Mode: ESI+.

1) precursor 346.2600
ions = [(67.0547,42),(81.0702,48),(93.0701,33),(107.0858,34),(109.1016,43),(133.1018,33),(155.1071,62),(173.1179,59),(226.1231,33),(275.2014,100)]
C18H36NO5+; most likely C18H32O5 as [M+NH4]+. No structure assigned. Likely class: Fatty Acyls. (p = 0.96). tR 3.7 min.
Assigned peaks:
  67.0547: C5H7+
  81.0702: C6H9+
  93.0701: C7H9+
  107.0858: C8H11+
  109.1016: C8H13+
  133.1018: C10H13+
  155.1071: C9H15O2+ (loss of C9H21NO3)
  173.1179: C9H17O3+ (loss of C9H19NO2)
  275.2014: C18H27O2+ (loss of H9NO3)

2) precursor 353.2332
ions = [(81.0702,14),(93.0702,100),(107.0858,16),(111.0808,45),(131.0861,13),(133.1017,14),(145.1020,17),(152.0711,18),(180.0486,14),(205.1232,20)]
The ion is C20H33O5+. (p = 1.00). tR 3.3 min.
Assigned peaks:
  81.0702: C6H9+
  93.0702: C7H9+
  107.0858: C8H11+
  111.0808: C7H11O+
  131.0861: C10H11+
  133.1017: C10H13+
  145.1020: C11H13+
  205.1232: C13H17O2+ (loss of C7H16O3)

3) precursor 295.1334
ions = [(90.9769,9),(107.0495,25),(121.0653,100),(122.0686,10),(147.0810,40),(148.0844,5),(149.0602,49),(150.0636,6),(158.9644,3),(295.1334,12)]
The ion is C19H19O3+. (p = 0.94). tR 4.2 min.
Assigned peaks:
  107.0495: C7H7O+ (loss of C12H12O2)
  121.0653: C8H9O+ (loss of C11H10O2)
  147.0810: C10H11O+ (loss of C9H8O2)
  149.0602: C9H9O2+ (loss of C10H10O)
  295.1334: C19H19O3+ (precursor)

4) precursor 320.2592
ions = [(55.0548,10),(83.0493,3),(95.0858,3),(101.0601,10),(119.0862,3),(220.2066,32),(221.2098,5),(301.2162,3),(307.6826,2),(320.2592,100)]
The ion is C20H34NO2+. (p = 1.00). tR 4.2 min.
Assigned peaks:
  55.0548: C4H7+
  83.0493: C5H7O+
  95.0858: C7H11+
  101.0601: C5H9O2+
  119.0862: C9H11+
  220.2066: C15H26N+ (loss of C5H8O2)
  320.2592: C20H34NO2+ (precursor)

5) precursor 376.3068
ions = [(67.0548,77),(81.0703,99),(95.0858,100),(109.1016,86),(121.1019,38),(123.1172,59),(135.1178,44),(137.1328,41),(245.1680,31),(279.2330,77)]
The ion is C20H42NO5+. Likely class: Fatty Acyls. (p = 0.93). tR 4.2 min.
Assigned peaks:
  67.0548: C5H7+
  81.0703: C6H9+
  95.0858: C7H11+
  109.1016: C8H13+
  121.1019: C9H13+
  123.1172: C9H15+
  135.1178: C10H15+
  137.1328: C10H17+
  279.2330: C18H31O2+ (loss of C2H11NO3)

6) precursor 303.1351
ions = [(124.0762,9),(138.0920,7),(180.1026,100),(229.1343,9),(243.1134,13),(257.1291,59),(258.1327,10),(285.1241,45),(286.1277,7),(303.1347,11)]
The ion is C16H19N2O4+. (p = 0.99). tR 3.2 min.
Assigned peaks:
  124.0762: C7H10NO+ (loss of C9H9NO3)
  138.0920: C8H12NO+ (loss of C8H7NO3)
  180.1026: C10H14NO2+ (loss of C6H5NO2)
  229.1343: C14H17N2O+ (loss of C2H2O3)
  243.1134: C14H15N2O2+ (loss of C2H4O2)
  257.1291: C15H17N2O2+ (loss of CH2O2)
  285.1241: C16H17N2O3+ (loss of H2O)
  303.1347: C16H19N2O4+ (precursor)

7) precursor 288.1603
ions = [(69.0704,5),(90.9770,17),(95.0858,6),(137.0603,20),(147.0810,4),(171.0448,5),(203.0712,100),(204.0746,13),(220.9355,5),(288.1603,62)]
The ion is C17H22NO3+. Likely class: Phenols. (p = 1.00). tR 4.0 min.
Assigned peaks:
  69.0704: C5H9+
  95.0858: C7H11+ (loss of C10H11NO3)
  137.0603: C8H9O2+ (loss of C9H13NO)
  171.0448: C11H7O2+ (loss of C6H15NO)
  203.0712: C12H11O3+ (loss of C5H11N)
  288.1603: C17H22NO3+ (precursor)

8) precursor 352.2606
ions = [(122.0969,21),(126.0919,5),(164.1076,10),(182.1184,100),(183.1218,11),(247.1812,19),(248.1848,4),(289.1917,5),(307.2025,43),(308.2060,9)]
Ion formula probably C19H34N3O3+. (p = 0.82). tR 3.6 min.
Assigned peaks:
  122.0969: C8H12N+
  126.0919: C7H12NO+
  164.1076: C10H14NO+ (loss of C9H20N2O2)
  182.1184: C10H16NO2+ (loss of C9H18N2O)
  247.1812: C15H23N2O+ (loss of C4H11NO2)
  289.1917: C17H25N2O2+ (loss of C2H9NO)
  307.2025: C17H27N2O3+ (loss of C2H7N)

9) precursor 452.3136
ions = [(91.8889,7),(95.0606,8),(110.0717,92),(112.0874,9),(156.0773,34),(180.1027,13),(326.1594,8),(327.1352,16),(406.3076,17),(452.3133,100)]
C24H42N3O5+; most likely C24H41N3O5 as [M+H]+. No structure assigned. (p = 0.78). tR 3.6 min.
Possible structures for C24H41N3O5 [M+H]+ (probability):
  O=C(O)CCCCCCCCCCCCCCCCC(=O)NC(Cc1cnc[nH]1)C(=O)O (in silico): 11%
  other: 89%
Assigned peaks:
  95.0606: C5H7N2+
  110.0717: C5H8N3+
  112.0874: C5H10N3+
  156.0773: C6H10N3O2+
  180.1027: C10H14NO2+
  406.3076: C23H40N3O3+ (loss of CH2O2)
  452.3133: C24H42N3O5+ (precursor)

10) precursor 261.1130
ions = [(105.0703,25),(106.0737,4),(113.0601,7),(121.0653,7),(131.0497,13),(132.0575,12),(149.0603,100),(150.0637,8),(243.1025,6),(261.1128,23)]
The ion is C15H17O4+. Likely class: Prenol lipids. (p = 1.00). tR 3.5 min.
Assigned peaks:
  105.0703: C8H9+ (loss of C7H8O4)
  113.0601: C6H9O2+ (loss of C9H8O2)
  121.0653: C8H9O+ (loss of C7H8O3)
  131.0497: C9H7O+ (loss of C6H10O3)
  132.0575: C9H8O+•
  149.0603: C9H9O2+ (loss of C6H8O2)
  243.1025: C15H15O3+ (loss of H2O)
  261.1128: C15H17O4+ (precursor)

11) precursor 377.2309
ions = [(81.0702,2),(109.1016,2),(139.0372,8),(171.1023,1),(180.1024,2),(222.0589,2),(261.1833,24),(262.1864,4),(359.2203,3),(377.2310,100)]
C20H34NaO5+; most likely C20H34O5 as [M+Na]+. No structure assigned. (p = 0.93). tR 3.7 min.
Assigned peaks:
  81.0702: C6H9+
  109.1016: C8H13+
  139.0372: C5H8NaO3+
  171.1023: C9H15O3+
  261.1833: C15H26NaO2+ (loss of C5H8O3)
  359.2203: C20H32NaO4+ (loss of H2O)
  377.2310: C20H34NaO5+ (precursor)

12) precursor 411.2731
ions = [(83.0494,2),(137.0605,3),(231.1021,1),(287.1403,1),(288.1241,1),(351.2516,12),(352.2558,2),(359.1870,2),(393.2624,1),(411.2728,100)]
C21H40NaO6+; most likely C21H40O6 as [M+Na]+. No structure assigned. (p = 0.96). tR 3.6 min.
Assigned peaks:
  83.0494: C5H7O+
  137.0605: C8H9O2+
  351.2516: C19H36NaO4+ (loss of C2H4O2)
  393.2624: C21H38NaO5+ (loss of H2O)
  411.2728: C21H40NaO6+ (precursor)

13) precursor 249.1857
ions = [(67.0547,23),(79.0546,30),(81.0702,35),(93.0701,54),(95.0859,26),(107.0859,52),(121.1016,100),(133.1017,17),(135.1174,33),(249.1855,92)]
The ion is C16H25O2+. (p = 1.00). tR 3.9 min.
Assigned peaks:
  67.0547: C5H7+ (loss of C11H18O2)
  79.0546: C6H7+ (loss of C10H18O2)
  81.0702: C6H9+ (loss of C10H16O2)
  93.0701: C7H9+ (loss of C9H16O2)
  95.0859: C7H11+ (loss of C9H14O2)
  107.0859: C8H11+ (loss of C8H14O2)
  121.1016: C9H13+ (loss of C7H12O2)
  133.1017: C10H13+ (loss of C6H12O2)
  135.1174: C10H15+ (loss of C6H10O2)
  249.1855: C16H25O2+ (precursor)

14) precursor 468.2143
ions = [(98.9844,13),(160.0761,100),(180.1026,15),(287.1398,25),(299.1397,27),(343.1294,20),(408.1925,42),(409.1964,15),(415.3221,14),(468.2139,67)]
C25H30N3O6+; most likely C25H29N3O6 as [M+H]+. No structure assigned. Likely class: Tetrapyrroles and derivatives. (p = 0.95). tR 3.9 min.
Assigned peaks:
  160.0761: C10H10NO+
  180.1026: C10H14NO2+
  287.1398: C16H19N2O3+ (loss of C9H11NO3)
  299.1397: C17H19N2O3+ (loss of C8H11NO3)
  343.1294: C18H19N2O5+ (loss of C7H11NO)
  408.1925: C23H26N3O4+ (loss of C2H4O2)
  468.2139: C25H30N3O6+ (precursor)

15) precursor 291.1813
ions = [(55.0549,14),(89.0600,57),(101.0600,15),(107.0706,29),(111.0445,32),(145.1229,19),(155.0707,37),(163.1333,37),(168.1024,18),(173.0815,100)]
C14H27O6+; most likely C14H26O6 as [M+H]+. No structure assigned. (p = 0.97). tR 3.9 min.
Possible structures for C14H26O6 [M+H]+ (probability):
  6-[2-(2-butoxyethoxy)ethoxy]-6-oxohexanoic acid, CCCCOCCOCCOC(=O)CCCCC(=O)O: 46%
  other: 54%
Assigned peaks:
  55.0549: C4H7+
  89.0600: C4H9O2+
  101.0600: C5H9O2+ (loss of C9H18O4)
  107.0706: C4H11O3+ (loss of C10H16O3)
  111.0445: C6H7O2+ (loss of C8H20O4)
  145.1229: C8H17O2+ (loss of C6H10O4)
  155.0707: C8H11O3+ (loss of C6H16O3)
  163.1333: C8H19O3+ (loss of C6H8O3)
  173.0815: C8H13O4+ (loss of C6H14O2)

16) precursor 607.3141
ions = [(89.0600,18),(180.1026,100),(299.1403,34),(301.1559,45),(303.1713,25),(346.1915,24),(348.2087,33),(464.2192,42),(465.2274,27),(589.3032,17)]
C33H43N4O7+; most likely C33H42N4O7 as [M+H]+. No structure assigned. Likely class: Tetrapyrroles and derivatives. (p = 0.92). tR 3.8 min.
Assigned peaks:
  180.1026: C10H14NO2+
  299.1403: C17H19N2O3+
  301.1559: C17H21N2O3+
  303.1713: C17H23N2O3+
  346.1915: C22H24N3O+
  348.2087: C22H26N3O+
  464.2192: C26H30N3O5+ (loss of C7H13NO2)
  589.3032: C33H41N4O6+ (loss of H2O)

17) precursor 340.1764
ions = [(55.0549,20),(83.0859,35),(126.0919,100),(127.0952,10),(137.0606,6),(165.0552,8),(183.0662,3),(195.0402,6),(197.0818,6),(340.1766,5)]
Ion formula probably C17H26NO6+. (p = 0.86). tR 3.4 min.
Assigned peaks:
  55.0549: C4H7+
  83.0859: C6H11+
  126.0919: C7H12NO+
  137.0606: C8H9O2+
  165.0552: C9H9O3+ (loss of C8H17NO3)
  197.0818: C10H13O4+ (loss of C7H13NO2)
  340.1766: C17H26NO6+ (precursor)

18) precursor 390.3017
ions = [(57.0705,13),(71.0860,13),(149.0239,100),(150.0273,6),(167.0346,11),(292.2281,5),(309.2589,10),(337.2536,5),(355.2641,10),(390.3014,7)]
Ion formula probably C24H40NO3+. Likely class: Benzene and substituted derivatives. (p = 0.52). tR 3.7 min.
Assigned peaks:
  57.0705: C4H9+
  71.0860: C5H11+
  149.0239: C8H5O3+
  292.2281: C18H30NO2+ (loss of C6H10O)
  309.2589: C23H33+ (loss of CH7NO3)
  337.2536: C24H33O+ (loss of 2 H2O + NH3)
  355.2641: C24H35O2+ (loss of H2O + NH3)
  390.3014: C24H40NO3+ (precursor)

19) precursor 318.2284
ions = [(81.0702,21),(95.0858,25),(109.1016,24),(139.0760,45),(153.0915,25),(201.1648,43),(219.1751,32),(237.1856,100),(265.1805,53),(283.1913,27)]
The ion is C16H32NO5+. (p = 1.00). tR 4.0 min.
Assigned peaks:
  81.0702: C6H9+
  95.0858: C7H11+
  109.1016: C8H13+
  139.0760: C8H11O2+ (loss of C8H21NO3)
  153.0915: C9H13O2+ (loss of C7H19NO3)
  201.1648: C15H21+ (loss of CH11NO5)
  219.1751: C15H23O+ (loss of CH9NO4)
  237.1856: C15H25O2+ (loss of CH7NO3)
  265.1805: C16H25O3+ (loss of 2 H2O + NH3)
  283.1913: C16H27O4+ (loss of H2O + NH3)

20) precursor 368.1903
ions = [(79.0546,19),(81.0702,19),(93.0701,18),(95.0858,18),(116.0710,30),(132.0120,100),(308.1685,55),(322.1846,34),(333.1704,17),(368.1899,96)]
C19H30NO4S+; most likely C19H29NO4S as [M+H]+. No structure assigned. (p = 0.89). tR 4.0 min.
Assigned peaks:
  79.0546: C6H7+
  81.0702: C6H9+
  93.0701: C7H9+
  95.0858: C7H11+
  116.0710: C5H10NO2+
  132.0120: C4H6NO2S+
  308.1685: C17H26NO2S+ (loss of C2H4O2)
  322.1846: C18H28NO2S+ (loss of CH2O2)
  368.1899: C19H30NO4S+ (precursor)

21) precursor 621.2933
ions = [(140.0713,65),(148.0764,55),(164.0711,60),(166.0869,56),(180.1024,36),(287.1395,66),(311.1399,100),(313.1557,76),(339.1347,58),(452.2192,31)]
C33H41N4O8+; most likely C33H40N4O8 as [M+H]+. No structure assigned. Likely class: Tetrapyrroles and derivatives. (p = 0.95). tR 3.3 min.
Assigned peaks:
  140.0713: C7H10NO2+
  148.0764: C9H10NO+
  164.0711: C9H10NO2+
  166.0869: C9H12NO2+
  180.1024: C10H14NO2+
  287.1395: C16H19N2O3+
  311.1399: C18H19N2O3+
  313.1557: C18H21N2O3+
  339.1347: C19H19N2O4+
  452.2192: C25H30N3O5+ (loss of C8H11NO3)

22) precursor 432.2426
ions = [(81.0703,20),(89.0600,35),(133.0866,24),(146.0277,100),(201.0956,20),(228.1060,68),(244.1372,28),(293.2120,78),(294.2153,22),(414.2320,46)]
C21H38NO6S+; most likely C21H37NO6S as [M+H]+. No structure assigned. (p = 0.90). tR 3.8 min.
Assigned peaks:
  81.0703: C6H9+
  146.0277: C5H8NO2S+
  201.0956: C10H17O2S+
  228.1060: C11H18NO2S+
  244.1372: C12H22NO2S+ (loss of C9H16O4)
  293.2120: C18H29O3+ (loss of C3H9NO3S)
  414.2320: C21H36NO5S+ (loss of H2O)

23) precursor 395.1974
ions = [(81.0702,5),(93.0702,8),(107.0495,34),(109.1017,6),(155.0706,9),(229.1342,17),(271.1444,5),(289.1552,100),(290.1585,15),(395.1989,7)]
C23H27N2O4+; most likely C23H26N2O4 as [M+H]+. No structure assigned. (p = 0.94). tR 4.1 min.
Assigned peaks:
  81.0702: C6H9+
  93.0702: C7H9+
  107.0495: C7H7O+
  109.1017: C8H13+
  155.0706: C8H11O3+
  229.1342: C14H17N2O+ (loss of C9H10O3)
  271.1444: C16H19N2O2+ (loss of C7H8O2)
  289.1552: C16H21N2O3+ (loss of C7H6O)
  395.1989: C23H27N2O4+ (precursor)

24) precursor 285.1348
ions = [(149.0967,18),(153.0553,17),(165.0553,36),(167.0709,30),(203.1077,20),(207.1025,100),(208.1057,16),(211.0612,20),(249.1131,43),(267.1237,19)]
C14H21O6+; most likely C14H20O6 as [M+H]+. No structure assigned. (p = 0.96). tR 3.3 min.
Possible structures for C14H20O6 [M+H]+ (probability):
  Cc1c(CCCC(C)O)oc(CCC(=O)O)c1C(=O)O: 21%
  other: 79%
Assigned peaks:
  149.0967: C10H13O+ (loss of C4H8O5)
  153.0553: C8H9O3+ (loss of C6H12O3)
  165.0553: C9H9O3+ (loss of C5H12O3)
  167.0709: C9H11O3+ (loss of C5H10O3)
  203.1077: C13H15O2+ (loss of CH6O4)
  207.1025: C12H15O3+ (loss of C2H6O3)
  211.0612: C10H11O5+ (loss of C4H10O)
  249.1131: C14H17O4+ (loss of 2 H2O)
  267.1237: C14H19O5+ (loss of H2O)

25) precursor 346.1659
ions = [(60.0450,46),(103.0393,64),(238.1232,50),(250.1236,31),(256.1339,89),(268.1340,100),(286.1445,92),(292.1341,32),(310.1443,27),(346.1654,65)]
C19H24NO5+; most likely C19H23NO5 as [M+H]+. No structure assigned. (p = 0.91). tR 3.4 min.
Assigned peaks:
  60.0450: C2H6NO+
  103.0393: C4H7O3+
  238.1232: C16H16NO+ (loss of C3H8O4)
  250.1236: C17H16NO+ (loss of C2H8O4)
  256.1339: C16H18NO2+ (loss of C3H6O3)
  268.1340: C17H18NO2+ (loss of C2H6O3)
  286.1445: C17H20NO3+ (loss of C2H4O2)
  292.1341: C19H18NO2+ (loss of 3 H2O)
  310.1443: C19H20NO3+ (loss of 2 H2O)
  346.1654: C19H24NO5+ (precursor)

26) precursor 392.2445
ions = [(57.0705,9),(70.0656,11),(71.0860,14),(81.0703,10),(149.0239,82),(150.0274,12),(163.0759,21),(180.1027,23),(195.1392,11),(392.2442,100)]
The ion is C22H34NO5+. (p = 0.97). tR 3.2 min.
Assigned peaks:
  57.0705: C4H9+
  70.0656: C4H8N+
  71.0860: C5H11+
  81.0703: C6H9+
  149.0239: C8H5O3+
  163.0759: C10H11O2+
  180.1027: C10H14NO2+
  195.1392: C12H19O2+ (loss of C10H15NO3)
  392.2442: C22H34NO5+ (precursor)

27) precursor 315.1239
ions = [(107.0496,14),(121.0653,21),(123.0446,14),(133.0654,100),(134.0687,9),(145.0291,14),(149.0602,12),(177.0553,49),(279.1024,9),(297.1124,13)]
The ion is C18H19O5+. (p = 1.00). tR 3.3 min.
Assigned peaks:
  107.0496: C7H7O+
  121.0653: C8H9O+ (loss of C10H10O4)
  123.0446: C7H7O2+ (loss of C11H12O3)
  133.0654: C9H9O+ (loss of C9H10O4)
  145.0291: C9H5O2+ (loss of C9H14O3)
  149.0602: C9H9O2+ (loss of C9H10O3)
  177.0553: C10H9O3+ (loss of C8H10O2)
  279.1024: C18H15O3+ (loss of 2 H2O)
  297.1124: C18H17O4+ (loss of H2O)

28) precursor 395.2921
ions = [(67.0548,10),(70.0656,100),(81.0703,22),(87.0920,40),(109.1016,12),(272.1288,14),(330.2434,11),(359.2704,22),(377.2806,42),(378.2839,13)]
C22H39N2O4+; most likely C22H38N2O4 as [M+H]+. No structure assigned. (p = 0.78). tR 3.9 min.
Assigned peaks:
  67.0548: C5H7+
  70.0656: C4H8N+
  81.0703: C6H9+
  87.0920: C4H11N2+
  109.1016: C8H13+
  330.2434: C21H32NO2+ (loss of CH7NO2)
  359.2704: C22H35N2O2+ (loss of 2 H2O)
  377.2806: C22H37N2O3+ (loss of H2O)

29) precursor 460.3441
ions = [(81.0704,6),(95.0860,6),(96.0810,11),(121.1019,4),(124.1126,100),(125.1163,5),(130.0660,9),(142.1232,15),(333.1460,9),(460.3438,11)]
Formula only (level 4): ion C28H46NO4+; adduct uncertain. tR 4.0 min.
Assigned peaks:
  81.0704: C6H9+
  95.0860: C7H11+
  96.0810: C6H10N+
  121.1019: C9H13+
  124.1126: C8H14N+
  130.0660: C9H8N+
  142.1232: C8H16NO+
  460.3438: C28H46NO4+ (precursor)

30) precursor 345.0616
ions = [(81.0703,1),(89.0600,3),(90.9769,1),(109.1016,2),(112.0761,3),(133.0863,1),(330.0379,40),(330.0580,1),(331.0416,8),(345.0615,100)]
C17H13O8+; most likely C17H12O8 as [M+H]+. No structure assigned. Likely class: Flavonoids. (p = 0.91). tR 4.0 min.
Assigned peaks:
  330.0379: C16H10O8+•
  345.0615: C17H13O8+ (precursor)

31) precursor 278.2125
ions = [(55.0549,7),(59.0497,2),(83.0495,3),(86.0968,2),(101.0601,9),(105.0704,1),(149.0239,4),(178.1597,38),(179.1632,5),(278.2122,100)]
The ion is C17H28NO2+. (p = 1.00). tR 3.2 min.
Assigned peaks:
  55.0549: C4H7+
  59.0497: C3H7O+
  83.0495: C5H7O+ (loss of C12H21NO)
  86.0968: C5H12N+ (loss of C12H16O2)
  101.0601: C5H9O2+ (loss of C12H19N)
  178.1597: C12H20N+ (loss of C5H8O2)
  278.2122: C17H28NO2+ (precursor)

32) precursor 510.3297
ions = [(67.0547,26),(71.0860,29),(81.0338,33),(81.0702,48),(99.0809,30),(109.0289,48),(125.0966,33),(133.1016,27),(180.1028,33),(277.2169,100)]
The ion is C24H48NO10+. (p = 0.90). tR 3.5 min.
Assigned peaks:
  67.0547: C5H7+
  71.0860: C5H11+
  81.0338: C5H5O+
  81.0702: C6H9+
  99.0809: C6H11O+
  109.0289: C6H5O2+
  125.0966: C8H13O+
  133.1016: C10H13+
  180.1028: C10H14NO2+
  277.2169: C18H29O2+

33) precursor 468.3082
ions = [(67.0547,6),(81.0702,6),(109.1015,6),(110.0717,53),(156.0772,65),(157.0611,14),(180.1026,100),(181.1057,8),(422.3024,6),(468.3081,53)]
Ion formula probably C24H42N3O6+. (p = 0.52). tR 3.4 min.
Assigned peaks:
  67.0547: C5H7+
  81.0702: C6H9+
  109.1015: C8H13+
  110.0717: C5H8N3+
  156.0772: C6H10N3O2+
  157.0611: C6H9N2O3+
  180.1026: C10H14NO2+
  422.3024: C23H40N3O4+ (loss of CH2O2)
  468.3081: C24H42N3O6+ (precursor)

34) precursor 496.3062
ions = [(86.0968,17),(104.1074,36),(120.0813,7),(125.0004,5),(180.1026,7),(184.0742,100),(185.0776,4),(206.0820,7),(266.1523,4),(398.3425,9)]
Lipid PC 15:0 (C23H46NO8P, [M+H]+); chains and positions are not fixed. (p = 0.91). tR 3.3 min.
Assigned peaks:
  86.0968: C5H12N+
  104.1074: C5H14NO+
  120.0813: C8H10N+
  125.0004: C2H6O4P+
  180.1026: C10H14NO2+
  184.0742: C5H15NO4P+
  206.0820: C11H12NO3+

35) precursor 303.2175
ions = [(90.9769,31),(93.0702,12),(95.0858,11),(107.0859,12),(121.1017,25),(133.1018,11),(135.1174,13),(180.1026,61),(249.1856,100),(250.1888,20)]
C16H31O5+; most likely C16H30O5 as [M+H]+. No structure assigned. Likely class: Fatty Acyls. (p = 0.97). tR 3.9 min.
Assigned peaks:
  93.0702: C7H9+
  95.0858: C7H11+
  107.0859: C8H11+ (loss of C8H20O5)
  121.1017: C9H13+ (loss of C7H18O5)
  133.1018: C10H13+ (loss of C6H18O5)
  135.1174: C10H15+ (loss of C6H16O5)
  249.1856: C16H25O2+ (loss of 3 H2O)

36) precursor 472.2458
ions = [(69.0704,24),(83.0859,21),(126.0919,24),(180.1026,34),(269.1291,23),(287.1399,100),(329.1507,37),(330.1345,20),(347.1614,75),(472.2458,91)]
C25H34N3O6+; most likely C25H33N3O6 as [M+H]+. No structure assigned. Likely class: Tetrapyrroles and derivatives. (p = 0.91). tR 3.6 min.
Assigned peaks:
  69.0704: C5H9+
  83.0859: C6H11+
  126.0919: C7H12NO+
  180.1026: C10H14NO2+
  269.1291: C16H17N2O2+
  287.1399: C16H19N2O3+ (loss of C9H15NO3)
  329.1507: C18H21N2O4+ (loss of C7H13NO2)
  330.1345: C18H20NO5+ (loss of C7H14N2O)
  347.1614: C18H23N2O5+ (loss of C7H11NO)
  472.2458: C25H34N3O6+ (precursor)

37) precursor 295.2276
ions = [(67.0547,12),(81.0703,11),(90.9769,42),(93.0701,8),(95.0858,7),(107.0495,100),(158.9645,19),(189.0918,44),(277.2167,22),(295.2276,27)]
The ion is C18H31O3+. (p = 1.00). tR 4.1 min.
Assigned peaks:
  67.0547: C5H7+
  81.0703: C6H9+
  93.0701: C7H9+
  95.0858: C7H11+
  107.0495: C7H7O+ (loss of C11H24O2)
  277.2167: C18H29O2+ (loss of H2O)
  295.2276: C18H31O3+ (precursor)

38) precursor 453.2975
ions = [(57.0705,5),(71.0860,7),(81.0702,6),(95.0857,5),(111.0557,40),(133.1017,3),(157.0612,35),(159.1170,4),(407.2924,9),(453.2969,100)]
The ion is C24H41N2O6+. (p = 0.92). tR 4.2 min.
Assigned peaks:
  57.0705: C4H9+
  71.0860: C5H11+
  81.0702: C6H9+
  95.0857: C7H11+
  111.0557: C5H7N2O+
  133.1017: C10H13+
  157.0612: C6H9N2O3+
  159.1170: C12H15+
  407.2924: C23H39N2O4+ (loss of CH2O2)
  453.2969: C24H41N2O6+ (precursor)

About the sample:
Sample origin: Homo sapiens
Mass spectrometer: Q Exactive
Sample: extract: methanol-water (1:1); treatment: vegan diet; method: Q Exactive, C18 reverse phase, positive mode; material: feces; material form: aqueous
Dataset: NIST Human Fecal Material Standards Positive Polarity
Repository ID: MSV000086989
